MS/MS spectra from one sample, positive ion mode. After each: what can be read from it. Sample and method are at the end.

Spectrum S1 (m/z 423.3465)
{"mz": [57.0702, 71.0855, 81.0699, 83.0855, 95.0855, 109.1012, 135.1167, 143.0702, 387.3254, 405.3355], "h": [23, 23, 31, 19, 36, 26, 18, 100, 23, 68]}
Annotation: Ion formula probably C26H47O4+. Estimated probability 0.88. Eluted at 8.3 min.
Peak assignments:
  405.3355 C26H45O3+
  387.3254 C26H43O2+
  143.0702 C7H11O3+
  135.1167 C10H15+
  109.1012 C8H13+
  95.0855 C7H11+
  83.0855 C6H11+
  81.0699 C6H9+
  71.0855 C5H11+
  57.0702 C4H9+

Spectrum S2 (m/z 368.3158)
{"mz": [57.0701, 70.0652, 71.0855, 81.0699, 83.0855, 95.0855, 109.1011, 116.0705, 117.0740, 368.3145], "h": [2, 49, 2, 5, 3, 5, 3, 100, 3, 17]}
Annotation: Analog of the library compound (CCCCCCCCCCCCCCCCC(=O)NC(CC(C)C)C(=O)O); mass difference -16.0313, -CH4. Likely C22H41NO3, observed as [M+H]+. Eluted at 8.2 min.
Peak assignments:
  368.3145 C22H42NO3+ (precursor)
  116.0705 C5H10NO2+
  109.1011 C8H13+
  95.0855 C7H11+
  83.0855 C6H11+
  81.0699 C6H9+
  70.0652 C4H8N+

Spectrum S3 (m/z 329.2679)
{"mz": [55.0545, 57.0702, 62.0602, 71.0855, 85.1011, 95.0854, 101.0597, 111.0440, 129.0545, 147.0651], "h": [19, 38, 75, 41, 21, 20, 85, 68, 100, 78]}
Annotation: Likely formula C19H36O4 ([M+H]+, ion C19H37O4+). Likely class: Fatty Acyls. Estimated probability 0.94. Eluted at 8.2 min.
Peak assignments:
  147.0651 C6H11O4+
  129.0545 C6H9O3+
  111.0440 C6H7O2+
  101.0597 C5H9O2+
  95.0854 C7H11+
  85.1011 C6H13+
  71.0855 C5H11+
  57.0702 C4H9+
  55.0545 C4H7+

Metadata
Source given for the study: built environment
MS platform: Q Exactive
Preparation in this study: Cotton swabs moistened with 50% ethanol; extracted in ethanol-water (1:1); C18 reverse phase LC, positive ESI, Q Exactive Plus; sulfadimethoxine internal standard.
Method: C18 positive ESI Q Exactive Plus
Extract: 50% ethanol
Material: metal surface swab
Surface location: stair_handrail
Setting: research building
Title: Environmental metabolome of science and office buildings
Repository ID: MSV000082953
